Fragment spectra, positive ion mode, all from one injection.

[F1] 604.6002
<217.0191, 269>
<224.2386, 155> C15H30N+
<236.2380, 2089> C16H30N+
<250.2540, 235> C17H32N+
<252.2695, 249> C17H34N+
<254.2472, 343> C16H32NO+
<264.2690, 2198> C18H34N+
<282.2778, 316>
<368.3827, 143>
<411.0508, 246>
<574.5956, 188> C39H76NO+
<586.5914, 895> C40H76NO+
<602.6672, 115>
<604.6025, 10000> C40H78NO2+ precursor
What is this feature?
The ion is C40H78NO2+. Confidence 0.99. Observed at 514 s.

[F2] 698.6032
<135.1160, 219>
<147.1165, 295>
<149.1341, 215>
<161.1329, 371>
<233.2282, 178>
<243.2104, 312>
<259.2419, 208>
<277.2170, 382>
<295.2258, 878> C18H31O3+
<368.1731, 227>
<369.3510, 10000> C27H45+
<605.5474, 263>
<635.4857, 287>
<662.6355, 264>
<663.5710, 1318> C45H75O3+
<680.5865, 335>
<680.6486, 184>
<698.6073, 6641> C45H80NO4+ precursor
What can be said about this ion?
Ion C45H80NO4+, likely [M+NH4]+ of C45H76O4; structure open. Likely class: Steroids and steroid derivatives. Confidence 0.98. Observed at 516 s.

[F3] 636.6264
<238.2534, 112>
<250.2530, 1226> C17H32N+
<252.2686, 409> C17H34N+
<264.2691, 4292> C18H34N+
<268.2630, 192>
<282.2797, 684> C18H36NO+
<354.3725, 157>
<588.6064, 345>
<600.6069, 1403> C41H78NO+
<616.6316, 106>
<618.6160, 10000> C41H80NO2+
<636.6266, 2220> C41H82NO3+ precursor
Annotation?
Fragments are those of a ceramide. Mass fits Cer 18:1;O2/23:0, C41H81NO3, as [M+H]+. Observed at 525 s.

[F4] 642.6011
<267.2682, 311>
<285.2797, 256>
<340.2183, 166>
<341.3041, 10000> C21H41O3+
<605.6140, 140>
<607.5618, 9966>
<625.5732, 760>
<642.5989, 1398> C39H80NO5+ precursor
What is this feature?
Level 3: DG 18:0_18:0 | C39H76O5 | [M+NH4]+. Branching and the place of the chain on the backbone are not determined. Observed at 530 s.

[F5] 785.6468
<184.0733, 8115> C5H15NO4P+
<185.0773, 739>
<323.2234, 1451>
<341.2968, 458>
<359.3093, 757>
<427.2392, 472>
<664.5349, 462>
<665.5193, 1960>
<723.5410, 630>
<723.5754, 519>
<724.5313, 577>
<724.5684, 588>
<725.5016, 519>
<725.5479, 10000>
<726.5226, 3120>
<767.6483, 458> C45H88N2O5P+
<768.5475, 496>
<768.5812, 535>
What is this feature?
[M+H]+ of SM 40:2;O2, C45H89N2O6P (rule-based lipid annotation). Observed at 531 s.

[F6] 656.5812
<239.2398, 309>
<309.0444, 272>
<313.2696, 464>
<341.3055, 645> C21H41O3+
<355.2823, 2198>
<383.3144, 5562> C23H43O4+
<411.3468, 804> C25H47O4+
<439.3737, 497>
<439.3905, 201>
<523.4548, 279>
<523.4720, 207>
<551.4991, 2666>
<579.5297, 872>
<591.3771, 412>
<607.5586, 193>
<609.5667, 257>
<639.5477, 440>
<656.5800, 10000> C39H78NO6+ precursor
Which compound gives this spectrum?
Lipid: TG 36:0 (C39H74O6, [M+NH4]+). Observed at 533 s.

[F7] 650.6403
<252.2678, 762> C17H34N+
<264.2684, 5767> C18H34N+
<278.2836, 164>
<282.2788, 1266> C18H36NO+
<368.3867, 295>
<602.6195, 465>
<614.6211, 1815> C42H80NO+
<630.6021, 114>
<632.6304, 10000>
<650.6411, 2455> C42H84NO3+ precursor
Identity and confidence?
Fragments are those of a ceramide. Mass fits Cer 18:1;O2/24:0, C42H83NO3, as [M+H]+. Observed at 536 s.

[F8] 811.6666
<125.0002, 281>
<184.0730, 6420> C5H15NO4P+
<185.0752, 468>
<323.2273, 651>
<351.2622, 575>
<369.2548, 373>
<523.4658, 355>
<538.4492, 360>
<635.5314, 391>
<647.5666, 329>
<680.6098, 641> C42H83NO3P+
<691.5460, 2853>
<751.5717, 10000>
<752.5242, 674>
<752.5739, 1764>
<769.5870, 323>
<794.6907, 1093>
<809.0661, 294>
Annotation?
sphingomyelin; SM 42:3;O2; C47H91N2O6P; [M+H]+. Observed at 557 s.

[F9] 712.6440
<59.0645, 96>
<211.2081, 78>
<239.2384, 189> C16H31O+
<341.3083, 114>
<383.3126, 228>
<397.3804, 170>
<411.3466, 1923> C25H47O4+
<439.3759, 4636>
<467.4070, 1915>
<495.4418, 2189> C31H59O4+
<523.4708, 1227> C33H63O4+
<551.5016, 1066> C35H67O4+
<579.5292, 1210>
<607.5583, 117>
<607.5807, 73>
<654.6185, 76>
<677.6376, 310>
<712.6417, 10000> C43H86NO6+ precursor
What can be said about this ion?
Level 3: TG 40:0 | C43H82O6 | [M+NH4]+. Observed at 574 s.

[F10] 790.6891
<263.2383, 117>
<491.4089, 1627> C31H55O4+
<493.4234, 4277> C31H57O4+
<495.4370, 105>
<508.5084, 68>
<517.4229, 246> C33H57O4+
<519.4385, 2097> C33H59O4+
<521.4537, 178>
<545.4549, 1511> C35H61O4+
<547.4693, 1497>
<573.4857, 1880> C37H65O4+
<575.5023, 419> C37H67O4+
<601.5160, 1490>
<603.5247, 75>
<755.6514, 129>
<773.6620, 538> C49H89O6+
<788.1611, 61>
<790.6874, 10000> C49H92NO6+ precursor
What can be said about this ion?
triacylglycerol; TG 46:3; C49H88O6; [M+NH4]+. Observed at 579 s.

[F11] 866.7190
<261.2231, 85> C18H29O+
<337.2723, 102> C21H37O3+
<519.4419, 93> C33H59O4+
<545.4568, 251> C35H61O4+
<547.4700, 461> C35H63O4+
<567.4385, 129> C37H59O4+
<569.4532, 804>
<571.4705, 1055> C37H63O4+
<573.4836, 633>
<593.4529, 104>
<593.5098, 126>
<595.4692, 728>
<597.4850, 400>
<599.4985, 337>
<623.5010, 94> C41H67O4+
<831.6855, 183> C55H91O5+
<849.6918, 1105>
<866.7152, 10000>
What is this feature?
Level 4: C55H96NO6+. Observed at 582 s.

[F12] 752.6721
<451.3685, 162> C27H49NO4+•
<453.3914, 1467>
<465.3901, 411>
<467.4098, 789> C29H55O4+
<479.4080, 1520> C30H55O4+
<481.4241, 1348> C30H57O4+
<493.4260, 1503> C31H57O4+
<495.4394, 542> C31H59O4+
<507.4391, 1440> C32H59O4+
<509.4558, 775> C32H61O4+
<521.4507, 607>
<535.4684, 1160>
<537.4820, 339>
<549.4922, 263> C35H65O4+
<563.5041, 694> C36H67O4+
<577.5160, 509>
<734.7393, 274>
<752.6721, 10000> C46H90NO6+ precursor
Which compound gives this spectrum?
triacylglycerol; TG 43:1; C46H86O6; [M+NH4]+. Observed at 584 s.

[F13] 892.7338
<259.2062, 60>
<261.2211, 113> C18H29O+
<263.2375, 54>
<335.2601, 55>
<337.2732, 113> C21H37O3+
<545.4526, 70>
<571.4724, 82>
<573.4847, 103>
<577.5182, 143> C37H69O4+
<593.4556, 79>
<593.5105, 155>
<595.4694, 1532>
<597.4854, 2439> C39H65O4+
<599.5013, 584> C39H67O4+
<619.5283, 238> C39H71O5+
<857.7011, 144> C57H93O5+
<875.7084, 1290> C57H95O6+
<892.7325, 10000> C57H98NO6+ precursor
What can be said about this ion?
Lipid: TG 54:8 (C57H94O6, [M+NH4]+). Only the total of carbons and double bonds is known. Observed at 584 s.

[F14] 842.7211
<243.2114, 119>
<261.2211, 522> C18H29O+
<263.2360, 206>
<285.2434, 144>
<317.2469, 198>
<337.2746, 177>
<543.4376, 746>
<545.4535, 5952>
<547.4689, 5728>
<549.4855, 118>
<571.4694, 2566>
<573.4851, 880>
<597.4847, 4976>
<599.4989, 1849>
<807.6776, 665>
<825.6908, 3875>
<840.0082, 225>
<842.7154, 10000>
Which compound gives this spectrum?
Level 4: C53H96NO6+. Observed at 587 s.

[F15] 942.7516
<267.2125, 66> C20H27+
<269.2261, 55>
<287.2363, 51>
<311.2348, 86>
<337.2703, 240>
<339.2884, 53>
<595.4655, 76>
<597.4843, 1567>
<599.4937, 75>
<621.4861, 669> C41H65O4+
<623.4990, 1010>
<645.4853, 428> C43H65O4+
<647.4973, 408> C42H65NO4+•
<649.5107, 68>
<925.7276, 563> C61H97O6+
<925.7980, 50>
<942.7477, 10000> C61H100NO6+ precursor
Which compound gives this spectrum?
The ion is best explained as C61H100NO6+. Observed at 588 s.

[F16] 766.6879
<183.1729, 72>
<211.2074, 91>
<265.2523, 76>
<467.4086, 3828> C29H55O4+
<493.4236, 2917> C31H57O4+
<495.4399, 2102> C31H59O4+
<507.4345, 88>
<521.4548, 4792> C33H61O4+
<523.4698, 624> C33H63O4+
<549.4863, 3906> C35H65O4+
<577.5154, 1362>
<749.6581, 163>
<766.6873, 10000> C47H92NO6+ precursor
Identity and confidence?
[M+NH4]+ of TG 44:1, C47H88O6 (rule-based lipid annotation). Observed at 589 s.

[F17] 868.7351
<237.2214, 117>
<261.2207, 469> C18H29O+
<263.2376, 187>
<311.2574, 171>
<317.2466, 195>
<337.2737, 212>
<523.4507, 141>
<569.4529, 288>
<571.4686, 6230>
<573.4843, 5771>
<575.5004, 172>
<597.4854, 5874> C39H65O4+
<599.5004, 1542>
<601.5168, 117>
<833.6953, 643>
<851.7076, 4526>
<865.9413, 218>
<868.7310, 10000> C55H98NO6+ precursor
Identity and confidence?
Formula only (level 4): ion C55H98NO6+; adduct uncertain. Observed at 590 s.

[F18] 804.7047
<505.4259, 727> C32H57O4+
<507.4394, 1018> C32H59O4+
<509.4535, 468>
<519.4376, 400>
<522.5217, 713>
<531.4377, 267>
<533.4531, 616>
<540.5317, 290> C38H68O+•
<545.4554, 481> C35H61O4+
<547.4689, 1145>
<559.4682, 587>
<561.4824, 571>
<575.5019, 807> C37H67O4+
<587.5051, 284> C38H67O4+
<603.5309, 1063>
<786.7650, 587>
<787.6803, 355> C50H91O6+
<804.7043, 10000> C50H94NO6+ precursor
Identity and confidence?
Lipid: TG 47:3 (C50H90O6, [M+NH4]+). Observed at 592 s.

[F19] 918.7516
<201.1631, 72>
<267.2100, 72>
<285.2211, 97> C20H29O+
<311.2411, 160>
<337.2715, 248>
<571.4673, 101>
<573.4858, 2155> C37H65O4+
<597.4849, 534>
<599.5013, 1831> C39H67O4+
<601.5175, 88> C39H69O4+
<619.4735, 164> C41H63O4+
<619.5247, 107>
<621.4846, 1172>
<623.4995, 366>
<647.4987, 689>
<901.7246, 1061> C59H97O6+
<915.8022, 95>
<918.7490, 10000> C59H100NO6+ precursor
Which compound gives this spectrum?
triacylglycerol; TG 56:9; C59H96O6; [M+NH4]+. Observed at 593 s.

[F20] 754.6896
<95.0883, 54>
<151.1501, 56>
<183.1781, 66>
<211.2045, 62>
<453.3824, 78>
<453.4096, 78>
<467.4044, 757>
<479.8972, 134>
<481.4252, 3276> C30H57O4+
<495.4386, 2469> C31H59O4+
<509.4536, 3223>
<523.4680, 896>
<537.4843, 2084>
<551.4940, 367>
<565.5040, 209>
<565.5253, 356>
<752.2549, 67>
<754.6874, 10000> C46H92NO6+ precursor
Which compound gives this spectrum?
[M+NH4]+ of TG 43:0, C46H88O6 (rule-based lipid annotation). Observed at 596 s.

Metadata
Sample origin: Homo sapiens
Method: positive mode QTOF
Clinical group: healthy control
Material: fasted plasma
Study: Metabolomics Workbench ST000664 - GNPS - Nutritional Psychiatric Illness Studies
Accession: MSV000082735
